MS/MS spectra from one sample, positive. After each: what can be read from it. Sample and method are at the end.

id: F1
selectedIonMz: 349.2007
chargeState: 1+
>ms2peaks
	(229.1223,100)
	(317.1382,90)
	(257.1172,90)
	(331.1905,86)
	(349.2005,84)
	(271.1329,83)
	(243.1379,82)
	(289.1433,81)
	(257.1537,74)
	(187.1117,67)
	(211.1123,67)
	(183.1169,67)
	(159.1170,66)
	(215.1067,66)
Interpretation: The ion is C20H29O5+. Retention 533 s.
Peaks:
- 159.1170 C12H15+
- 183.1169 C14H15+
- 187.1117 C13H15O+
- 215.1067 C14H15O2+
- 229.1223 C15H17O2+
- 243.1379 C16H19O2+
- 257.1537 C17H21O2+
- 271.1329 C17H19O3+
- 331.1905 C20H27O4+
- 349.2005 C20H29O5+ precursor

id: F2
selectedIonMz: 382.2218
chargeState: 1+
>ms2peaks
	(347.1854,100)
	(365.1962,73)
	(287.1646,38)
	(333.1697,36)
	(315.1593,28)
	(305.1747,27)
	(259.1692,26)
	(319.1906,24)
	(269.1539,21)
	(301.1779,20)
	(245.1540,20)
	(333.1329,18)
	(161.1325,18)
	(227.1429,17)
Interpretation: Ion C20H32NO6+, likely [M+NH4]+ of C20H28O6; structure open. Retention 534 s.
Peaks:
- 161.1325 C12H17+
- 245.1540 C16H21O2+
- 259.1692 C17H23O2+
- 269.1539 C18H21O2+
- 287.1646 C18H23O3+
- 305.1747 C18H25O4+
- 315.1593 C19H23O4+
- 319.1906 C19H27O4+
- 333.1697 C19H25O5+
- 347.1854 C20H27O5+
- 365.1962 C20H29O6+

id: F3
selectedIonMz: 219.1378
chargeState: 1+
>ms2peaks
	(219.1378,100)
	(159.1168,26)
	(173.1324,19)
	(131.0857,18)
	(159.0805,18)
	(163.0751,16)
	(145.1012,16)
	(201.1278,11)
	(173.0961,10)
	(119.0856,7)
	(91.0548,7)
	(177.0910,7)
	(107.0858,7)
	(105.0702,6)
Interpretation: The ion is C14H19O2+. May be an in-source fragment. Retention 535 s.
Peaks:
- 91.0548 C7H7+
- 105.0702 C8H9+
- 107.0858 C8H11+
- 119.0856 C9H11+
- 131.0857 C10H11+
- 145.1012 C11H13+
- 159.0805 C11H11O+
- 159.1168 C12H15+
- 163.0751 C10H11O2+
- 173.0961 C12H13O+
- 173.1324 C13H17+
- 177.0910 C11H13O2+
- 201.1278 C14H17O+
- 219.1378 C14H19O2+ precursor

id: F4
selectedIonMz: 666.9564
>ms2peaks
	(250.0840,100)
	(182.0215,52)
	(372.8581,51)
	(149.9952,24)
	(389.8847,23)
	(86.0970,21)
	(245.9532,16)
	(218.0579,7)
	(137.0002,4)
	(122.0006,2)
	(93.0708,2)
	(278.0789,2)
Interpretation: No confident match or formula. Retention 536 s.

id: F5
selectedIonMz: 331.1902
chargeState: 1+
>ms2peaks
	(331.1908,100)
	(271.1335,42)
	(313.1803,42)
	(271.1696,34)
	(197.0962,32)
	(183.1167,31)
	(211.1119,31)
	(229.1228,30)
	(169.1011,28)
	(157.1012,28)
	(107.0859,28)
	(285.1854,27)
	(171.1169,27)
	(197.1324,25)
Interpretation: The ion is C20H27O4+. Retention 538 s.
Peaks:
- 107.0859 C8H11+
- 157.1012 C12H13+
- 169.1011 C13H13+
- 171.1169 C13H15+
- 183.1167 C14H15+
- 197.0962 C14H13O+
- 197.1324 C15H17+
- 211.1119 C15H15O+
- 229.1228 C15H17O2+
- 271.1335 C17H19O3+
- 271.1696 C18H23O2+
- 285.1854 C19H25O2+
- 313.1803 C20H25O3+
- 331.1908 C20H27O4+ precursor

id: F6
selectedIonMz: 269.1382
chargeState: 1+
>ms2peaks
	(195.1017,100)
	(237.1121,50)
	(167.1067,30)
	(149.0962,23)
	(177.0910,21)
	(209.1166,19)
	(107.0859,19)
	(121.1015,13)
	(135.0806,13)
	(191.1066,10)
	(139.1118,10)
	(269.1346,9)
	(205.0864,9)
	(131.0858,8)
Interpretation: Ion C14H21O5+, likely [M+H]+ of C14H20O5; structure open. Retention 540 s.
Peaks:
- 107.0859 C8H11+
- 121.1015 C9H13+
- 131.0858 C10H11+
- 135.0806 C9H11O+
- 139.1118 C9H15O+
- 149.0962 C10H13O+
- 167.1067 C10H15O2+
- 177.0910 C11H13O2+
- 191.1066 C12H15O2+
- 195.1017 C11H15O3+
- 205.0864 C12H13O3+
- 237.1121 C13H17O4+

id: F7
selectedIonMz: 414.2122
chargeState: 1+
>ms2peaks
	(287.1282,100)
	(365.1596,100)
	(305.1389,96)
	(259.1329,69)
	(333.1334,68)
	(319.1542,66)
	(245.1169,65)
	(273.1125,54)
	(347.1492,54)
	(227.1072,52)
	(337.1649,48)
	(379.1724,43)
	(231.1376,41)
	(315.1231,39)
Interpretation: Ion C20H32NO8+, likely [M+NH4]+ of C20H28O8; structure open. Retention 541 s.
Peaks:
- 227.1072 C15H15O2+
- 287.1282 C17H19O4+
- 305.1389 C17H21O5+
- 315.1231 C18H19O5+
- 319.1542 C18H23O5+
- 333.1334 C18H21O6+
- 337.1649 C18H25O6+
- 347.1492 C19H23O6+
- 365.1596 C19H25O7+

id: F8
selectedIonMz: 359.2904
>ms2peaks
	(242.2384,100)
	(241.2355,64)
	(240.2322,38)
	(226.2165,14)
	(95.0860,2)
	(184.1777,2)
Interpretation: No annotation. Retention 541 s.

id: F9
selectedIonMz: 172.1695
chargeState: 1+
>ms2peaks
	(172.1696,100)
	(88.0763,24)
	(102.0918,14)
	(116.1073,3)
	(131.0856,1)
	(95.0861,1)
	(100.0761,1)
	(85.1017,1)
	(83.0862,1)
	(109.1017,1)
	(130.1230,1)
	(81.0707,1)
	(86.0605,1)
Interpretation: Ion C10H22NO+, likely [M+H]+ of C10H21NO; structure open. Retention 542 s.
Peaks:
- 88.0763 C4H10NO+
- 102.0918 C5H12NO+
- 116.1073 C6H14NO+
- 172.1696 C10H22NO+ precursor
Ranked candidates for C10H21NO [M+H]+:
- Decanamide, CCCCCCCCCC(N)=O: 0.12
- N,N-Dimethyloctanamide, CCCCCCCC(=O)N(C)C: 0.07
- none of these: 0.81

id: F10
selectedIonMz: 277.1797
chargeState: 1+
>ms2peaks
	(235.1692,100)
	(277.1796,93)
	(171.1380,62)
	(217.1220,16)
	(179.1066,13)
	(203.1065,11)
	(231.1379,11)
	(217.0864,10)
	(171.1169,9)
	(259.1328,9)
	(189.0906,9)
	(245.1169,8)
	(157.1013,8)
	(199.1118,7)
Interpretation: The ion is C17H25O3+. Retention 543 s.
Peaks:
- 157.1013 C12H13+
- 171.1169 C13H15+
- 171.1380 C10H19O2+
- 179.1066 C11H15O2+
- 189.0906 C12H13O2+
- 199.1118 C14H15O+
- 203.1065 C13H15O2+
- 217.1220 C14H17O2+
- 231.1379 C15H19O2+
- 235.1692 C15H23O2+
- 277.1796 C17H25O3+ precursor

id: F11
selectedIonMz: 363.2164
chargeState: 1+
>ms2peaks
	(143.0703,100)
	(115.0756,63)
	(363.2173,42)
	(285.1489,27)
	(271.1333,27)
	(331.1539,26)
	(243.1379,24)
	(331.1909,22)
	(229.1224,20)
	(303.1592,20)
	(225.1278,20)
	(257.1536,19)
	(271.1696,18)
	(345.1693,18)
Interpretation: The ion is C21H31O5+. Retention 544 s.
Peaks:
- 115.0756 C6H11O2+
- 143.0703 C7H11O3+
- 229.1224 C15H17O2+
- 243.1379 C16H19O2+
- 257.1536 C17H21O2+
- 271.1696 C18H23O2+
- 285.1489 C18H21O3+
- 303.1592 C18H23O4+
- 331.1909 C20H27O4+
- 363.2173 C21H31O5+ precursor

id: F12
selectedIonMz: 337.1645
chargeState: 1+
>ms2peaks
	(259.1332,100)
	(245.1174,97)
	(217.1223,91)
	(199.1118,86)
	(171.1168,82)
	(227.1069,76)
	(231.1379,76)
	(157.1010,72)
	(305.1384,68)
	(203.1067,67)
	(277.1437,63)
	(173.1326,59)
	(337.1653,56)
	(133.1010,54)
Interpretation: The ion is C18H25O6+. Co-elutes with F7, which gives this ion as a fragment: possibly formed in the source. Retention 544 s.
Peaks:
- 133.1010 C10H13+
- 157.1010 C12H13+
- 171.1168 C13H15+
- 173.1326 C13H17+
- 199.1118 C14H15O+
- 203.1067 C13H15O2+
- 217.1223 C14H17O2+
- 227.1069 C15H15O2+
- 231.1379 C15H19O2+
- 245.1174 C15H17O3+
- 259.1332 C16H19O3+
- 277.1437 C16H21O4+
- 305.1384 C17H21O5+
- 337.1653 C18H25O6+ precursor

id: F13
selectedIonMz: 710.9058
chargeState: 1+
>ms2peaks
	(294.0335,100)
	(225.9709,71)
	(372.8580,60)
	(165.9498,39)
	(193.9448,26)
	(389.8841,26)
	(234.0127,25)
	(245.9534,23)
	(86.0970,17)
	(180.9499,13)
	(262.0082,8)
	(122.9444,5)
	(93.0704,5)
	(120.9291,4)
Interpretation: No annotation. Retention 544 s.

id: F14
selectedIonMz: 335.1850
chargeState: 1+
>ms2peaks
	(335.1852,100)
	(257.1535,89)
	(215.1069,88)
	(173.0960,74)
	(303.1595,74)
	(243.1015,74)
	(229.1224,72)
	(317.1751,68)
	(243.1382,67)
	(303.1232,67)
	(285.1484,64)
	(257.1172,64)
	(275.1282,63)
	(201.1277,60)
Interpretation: The ion is C19H27O5+. Retention 547 s.
Peaks:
- 173.0960 C12H13O+
- 201.1277 C14H17O+
- 215.1069 C14H15O2+
- 229.1224 C15H17O2+
- 243.1382 C16H19O2+
- 257.1172 C16H17O3+
- 257.1535 C17H21O2+
- 275.1282 C16H19O4+
- 303.1595 C18H23O4+
- 317.1751 C19H25O4+
- 335.1852 C19H27O5+ precursor

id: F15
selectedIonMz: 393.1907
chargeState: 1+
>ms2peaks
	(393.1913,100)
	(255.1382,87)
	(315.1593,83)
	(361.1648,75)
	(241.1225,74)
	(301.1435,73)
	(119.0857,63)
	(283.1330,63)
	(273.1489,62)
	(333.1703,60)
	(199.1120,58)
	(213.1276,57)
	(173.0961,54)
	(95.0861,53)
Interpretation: The ion is C21H29O7+. Retention 547 s.
Peaks:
- 95.0861 C7H11+
- 119.0857 C9H11+
- 173.0961 C12H13O+
- 199.1120 C14H15O+
- 213.1276 C15H17O+
- 241.1225 C16H17O2+
- 255.1382 C17H19O2+
- 273.1489 C17H21O3+
- 283.1330 C18H19O3+
- 301.1435 C18H21O4+
- 315.1593 C19H23O4+
- 333.1703 C19H25O5+
- 361.1648 C20H25O6+
- 393.1913 C21H29O7+ precursor

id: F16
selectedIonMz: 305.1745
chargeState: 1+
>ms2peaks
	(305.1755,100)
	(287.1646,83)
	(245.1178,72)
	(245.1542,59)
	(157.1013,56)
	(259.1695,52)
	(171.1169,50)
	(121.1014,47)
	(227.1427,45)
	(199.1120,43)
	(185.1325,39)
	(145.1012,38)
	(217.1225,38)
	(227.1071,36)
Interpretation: The ion is C18H25O4+. Retention 547 s.
Peaks:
- 121.1014 C9H13+
- 145.1012 C11H13+
- 157.1013 C12H13+
- 171.1169 C13H15+
- 185.1325 C14H17+
- 199.1120 C14H15O+
- 217.1225 C14H17O2+
- 227.1071 C15H15O2+
- 245.1178 C15H17O3+
- 245.1542 C16H21O2+
- 259.1695 C17H23O2+
- 287.1646 C18H23O3+
- 305.1755 C18H25O4+ precursor

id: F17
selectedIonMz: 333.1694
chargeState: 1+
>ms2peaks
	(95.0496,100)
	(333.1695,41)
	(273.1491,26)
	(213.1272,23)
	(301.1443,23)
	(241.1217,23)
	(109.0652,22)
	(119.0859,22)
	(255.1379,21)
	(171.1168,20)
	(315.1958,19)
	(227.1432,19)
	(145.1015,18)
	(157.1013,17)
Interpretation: The ion is C19H25O5+. Retention 547 s.
Peaks:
- 95.0496 C6H7O+
- 109.0652 C7H9O+
- 119.0859 C9H11+
- 145.1015 C11H13+
- 157.1013 C12H13+
- 171.1168 C13H15+
- 213.1272 C15H17O+
- 227.1432 C16H19O+
- 255.1379 C17H19O2+
- 273.1491 C17H21O3+
- 301.1443 C18H21O4+
- 333.1695 C19H25O5+ precursor

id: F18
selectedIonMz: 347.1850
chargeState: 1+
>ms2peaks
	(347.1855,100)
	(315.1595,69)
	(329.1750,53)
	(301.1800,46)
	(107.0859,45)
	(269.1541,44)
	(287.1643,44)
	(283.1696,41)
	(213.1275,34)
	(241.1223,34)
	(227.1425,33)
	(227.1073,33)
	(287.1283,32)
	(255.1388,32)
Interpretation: The ion is C20H27O5+. Retention 548 s.
Peaks:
- 107.0859 C8H11+
- 213.1275 C15H17O+
- 227.1073 C15H15O2+
- 241.1223 C16H17O2+
- 255.1388 C17H19O2+
- 269.1541 C18H21O2+
- 283.1696 C19H23O2+
- 287.1283 C17H19O4+
- 287.1643 C18H23O3+
- 301.1800 C19H25O3+
- 315.1595 C19H23O4+
- 329.1750 C20H25O4+
- 347.1855 C20H27O5+ precursor

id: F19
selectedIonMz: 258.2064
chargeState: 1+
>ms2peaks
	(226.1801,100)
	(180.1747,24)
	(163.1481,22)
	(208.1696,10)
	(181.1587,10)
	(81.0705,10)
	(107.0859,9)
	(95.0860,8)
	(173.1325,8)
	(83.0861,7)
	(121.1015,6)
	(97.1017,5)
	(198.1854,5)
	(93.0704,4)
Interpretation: Ion C14H28NO3+, likely [M+H]+ of C14H27NO3; structure open. Retention 548 s.
Peaks:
- 81.0705 C6H9+
- 83.0861 C6H11+
- 93.0704 C7H9+
- 95.0860 C7H11+
- 97.1017 C7H13+
- 107.0859 C8H11+
- 121.1015 C9H13+
- 163.1481 C12H19+
- 173.1325 C13H17+
- 180.1747 C12H22N+
- 181.1587 C12H21O+
- 198.1854 C12H24NO+
- 208.1696 C13H22NO+
- 226.1801 C13H24NO2+
Ranked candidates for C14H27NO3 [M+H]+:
- COC(=O)CCCCCCCCCCCC(N)=O (in silico): 0.09
- 14-amino-14-oxotetradecanoic acid, NC(=O)CCCCCCCCCCCCC(=O)O (in silico): 0.03
- none of these: 0.88

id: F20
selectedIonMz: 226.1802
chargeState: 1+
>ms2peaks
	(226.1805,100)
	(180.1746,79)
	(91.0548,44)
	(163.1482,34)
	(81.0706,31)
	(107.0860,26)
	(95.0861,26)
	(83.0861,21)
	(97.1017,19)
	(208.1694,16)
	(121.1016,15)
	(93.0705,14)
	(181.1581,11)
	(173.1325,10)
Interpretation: The ion is C13H24NO2+. Retention 548 s.
Peaks:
- 81.0706 C6H9+
- 83.0861 C6H11+
- 91.0548 C7H7+
- 93.0705 C7H9+
- 95.0861 C7H11+
- 97.1017 C7H13+
- 107.0860 C8H11+
- 121.1016 C9H13+
- 163.1482 C12H19+
- 173.1325 C13H17+
- 180.1746 C12H22N+
- 208.1694 C13H22NO+
- 226.1805 C13H24NO2+ precursor
Ranked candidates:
- 13-amino-13-oxotridecanoic acid, NC(=O)CCCCCCCCCCCC(=O)O as [M+H-H2O]+ (in silico): 0.07
- 12-cyanododecanoic acid, N#CCCCCCCCCCCCC(=O)O as [M+H]+: 0.04
- none of these: 0.89

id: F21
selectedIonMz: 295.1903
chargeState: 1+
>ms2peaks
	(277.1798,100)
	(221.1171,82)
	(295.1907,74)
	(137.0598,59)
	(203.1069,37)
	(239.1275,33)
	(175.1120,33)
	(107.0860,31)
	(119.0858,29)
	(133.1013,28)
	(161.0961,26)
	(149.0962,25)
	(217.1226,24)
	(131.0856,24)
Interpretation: Ion C17H27O4+, likely [M+H]+ of C17H26O4; structure open. Retention 549 s.
Peaks:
- 107.0860 C8H11+
- 119.0858 C9H11+
- 131.0856 C10H11+
- 133.1013 C10H13+
- 137.0598 C8H9O2+
- 149.0962 C10H13O+
- 161.0961 C11H13O+
- 175.1120 C12H15O+
- 217.1226 C14H17O2+
- 221.1171 C13H17O3+
- 277.1798 C17H25O3+
- 295.1907 C17H27O4+ precursor
Ranked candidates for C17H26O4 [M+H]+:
- CC(C)(C)C1=CC(O)(CCC(=O)O)C=C(C(C)(C)C)C1=O: 0.14
- none of these: 0.86

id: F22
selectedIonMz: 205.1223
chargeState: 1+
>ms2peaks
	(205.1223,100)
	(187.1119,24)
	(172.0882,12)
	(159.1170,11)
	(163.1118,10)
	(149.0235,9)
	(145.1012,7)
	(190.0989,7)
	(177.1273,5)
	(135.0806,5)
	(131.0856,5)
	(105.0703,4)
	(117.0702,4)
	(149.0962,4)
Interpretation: The ion is C13H17O2+. Retention 551 s.
Peaks:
- 105.0703 C8H9+
- 117.0702 C9H9+
- 131.0856 C10H11+
- 135.0806 C9H11O+
- 145.1012 C11H13+
- 149.0962 C10H13O+
- 159.1170 C12H15+
- 163.1118 C11H15O+
- 172.0882 C12H12O+•
- 177.1273 C12H17O+
- 187.1119 C13H15O+
- 190.0989 C12H14O2+•
- 205.1223 C13H17O2+ precursor

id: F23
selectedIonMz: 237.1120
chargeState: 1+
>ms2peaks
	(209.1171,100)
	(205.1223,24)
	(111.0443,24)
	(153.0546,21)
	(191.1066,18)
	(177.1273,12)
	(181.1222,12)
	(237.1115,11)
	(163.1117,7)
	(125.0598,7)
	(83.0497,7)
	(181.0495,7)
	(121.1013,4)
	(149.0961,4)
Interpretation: The ion is C13H17O4+. Retention 553 s.
Peaks:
- 83.0497 C5H7O+
- 111.0443 C6H7O2+
- 121.1013 C9H13+
- 125.0598 C7H9O2+
- 149.0961 C10H13O+
- 153.0546 C8H9O3+
- 163.1117 C11H15O+
- 181.0495 C9H9O4+
- 181.1222 C11H17O2+
- 191.1066 C12H15O2+
- 209.1171 C12H17O3+
- 237.1115 C13H17O4+ precursor
Ranked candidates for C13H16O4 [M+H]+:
- CC1(C)CC(=O)C2=C(C1)OC1OC(=O)CC21C: 0.06
- CC1(C)CC(=O)C2=C(C1)OC1(CCC(=O)O1)C2: 0.06
- none of these: 0.88

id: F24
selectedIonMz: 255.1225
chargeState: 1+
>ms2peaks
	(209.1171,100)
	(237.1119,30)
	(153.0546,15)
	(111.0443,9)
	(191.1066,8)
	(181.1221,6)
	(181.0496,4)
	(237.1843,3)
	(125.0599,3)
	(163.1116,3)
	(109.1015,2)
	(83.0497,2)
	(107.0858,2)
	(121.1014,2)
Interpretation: Ion C13H19O5+, likely [M+H]+ of C13H18O5; structure open. Retention 553 s.
Peaks:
- 111.0443 C6H7O2+
- 153.0546 C8H9O3+
- 181.1221 C11H17O2+
- 191.1066 C12H15O2+
- 209.1171 C12H17O3+
- 237.1119 C13H17O4+
Ranked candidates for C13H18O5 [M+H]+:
- CC(=O)C(CC(=O)O)C1=C(O)CC(C)(C)CC1=O: 0.26
- CC1(C)CC(=O)C(=C(O)CCCC(=O)O)C(=O)C1: 0.22
- CC1(C)CC2(C)CC(=O)C1C(C(=O)O)C2C(=O)O: 0.09
- none of these: 0.43

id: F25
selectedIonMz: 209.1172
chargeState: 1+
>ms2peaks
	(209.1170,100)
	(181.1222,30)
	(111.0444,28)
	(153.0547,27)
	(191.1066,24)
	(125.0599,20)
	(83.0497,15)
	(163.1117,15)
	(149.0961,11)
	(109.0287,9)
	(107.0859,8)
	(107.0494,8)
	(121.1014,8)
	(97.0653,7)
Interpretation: The ion is C12H17O3+. Possibly an in-source product of F23. Retention 553 s.
Peaks:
- 83.0497 C5H7O+
- 97.0653 C6H9O+
- 107.0494 C7H7O+
- 107.0859 C8H11+
- 109.0287 C6H5O2+
- 111.0444 C6H7O2+
- 121.1014 C9H13+
- 125.0599 C7H9O2+
- 149.0961 C10H13O+
- 153.0547 C8H9O3+
- 163.1117 C11H15O+
- 181.1222 C11H17O2+
- 191.1066 C12H15O2+
- 209.1170 C12H17O3+ precursor

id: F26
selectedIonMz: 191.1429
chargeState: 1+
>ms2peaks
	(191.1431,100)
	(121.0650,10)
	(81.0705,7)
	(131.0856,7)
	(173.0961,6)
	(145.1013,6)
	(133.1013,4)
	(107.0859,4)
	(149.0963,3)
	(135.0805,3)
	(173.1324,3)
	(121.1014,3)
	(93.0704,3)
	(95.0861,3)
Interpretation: The ion is C13H19O+. Retention 554 s.
Peaks:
- 81.0705 C6H9+
- 93.0704 C7H9+
- 95.0861 C7H11+
- 107.0859 C8H11+
- 121.0650 C8H9O+
- 121.1014 C9H13+
- 131.0856 C10H11+
- 133.1013 C10H13+
- 135.0805 C9H11O+
- 145.1013 C11H13+
- 149.0963 C10H13O+
- 173.1324 C13H17+
- 191.1431 C13H19O+ precursor

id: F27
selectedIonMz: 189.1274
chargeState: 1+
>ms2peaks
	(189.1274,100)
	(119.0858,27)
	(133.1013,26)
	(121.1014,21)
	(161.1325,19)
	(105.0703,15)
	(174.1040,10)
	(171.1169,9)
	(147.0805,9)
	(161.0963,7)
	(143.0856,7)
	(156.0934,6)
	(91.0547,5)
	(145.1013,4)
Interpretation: The ion is C13H17O+. Retention 556 s.
Peaks:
- 91.0547 C7H7+
- 105.0703 C8H9+
- 119.0858 C9H11+
- 121.1014 C9H13+
- 133.1013 C10H13+
- 143.0856 C11H11+
- 145.1013 C11H13+
- 147.0805 C10H11O+
- 156.0934 C12H12+•
- 161.0963 C11H13O+
- 161.1325 C12H17+
- 171.1169 C13H15+
- 174.1040 C12H14O+•
- 189.1274 C13H17O+ precursor

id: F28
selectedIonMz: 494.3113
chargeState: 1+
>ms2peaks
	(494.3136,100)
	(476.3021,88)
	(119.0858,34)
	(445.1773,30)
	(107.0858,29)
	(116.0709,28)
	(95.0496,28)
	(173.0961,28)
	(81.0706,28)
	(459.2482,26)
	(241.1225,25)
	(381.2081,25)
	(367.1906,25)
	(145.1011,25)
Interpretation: The ion is C27H44NO7+. Retention 557 s.
Peaks:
- 81.0706 C6H9+
- 95.0496 C6H7O+
- 107.0858 C8H11+
- 116.0709 C5H10NO2+
- 119.0858 C9H11+
- 145.1011 C11H13+
- 173.0961 C12H13O+
- 241.1225 C16H17O2+
- 381.2081 C24H29O4+
- 476.3021 C27H42NO6+
- 494.3136 C27H44NO7+ precursor

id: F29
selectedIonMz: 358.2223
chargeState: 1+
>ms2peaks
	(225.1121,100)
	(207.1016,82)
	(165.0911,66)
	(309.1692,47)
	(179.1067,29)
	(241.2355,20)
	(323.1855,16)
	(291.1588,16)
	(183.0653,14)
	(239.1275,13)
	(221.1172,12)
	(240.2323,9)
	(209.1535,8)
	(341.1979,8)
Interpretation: Ion C18H32NO6+, likely [M+NH4]+ of C18H28O6; structure open. Retention 558 s.
Peaks:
- 165.0911 C10H13O2+
- 179.1067 C11H15O2+
- 183.0653 C9H11O4+
- 209.1535 C13H21O2+
- 225.1121 C12H17O4+
- 240.2323 C15H30NO+
- 323.1855 C18H27O5+
- 341.1979 C18H29O6+

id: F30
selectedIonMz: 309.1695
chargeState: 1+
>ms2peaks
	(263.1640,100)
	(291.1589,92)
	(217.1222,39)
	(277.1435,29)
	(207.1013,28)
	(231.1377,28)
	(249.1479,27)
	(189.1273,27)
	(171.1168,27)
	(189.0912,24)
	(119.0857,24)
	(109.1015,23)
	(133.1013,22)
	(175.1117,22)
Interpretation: The ion is C17H25O5+. Another ion of the same compound would help confirm this. Retention 558 s.
Peaks:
- 109.1015 C8H13+
- 119.0857 C9H11+
- 133.1013 C10H13+
- 171.1168 C13H15+
- 175.1117 C12H15O+
- 189.0912 C12H13O2+
- 189.1273 C13H17O+
- 207.1013 C12H15O3+
- 217.1222 C14H17O2+
- 263.1640 C16H23O3+
- 277.1435 C16H21O4+

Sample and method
Source given for the study: environmental samples
Instrument: Q Exactive
Preparation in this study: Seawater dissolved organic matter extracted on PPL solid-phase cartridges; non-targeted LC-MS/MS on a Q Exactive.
Extract: PPL solid-phase extraction
Setting: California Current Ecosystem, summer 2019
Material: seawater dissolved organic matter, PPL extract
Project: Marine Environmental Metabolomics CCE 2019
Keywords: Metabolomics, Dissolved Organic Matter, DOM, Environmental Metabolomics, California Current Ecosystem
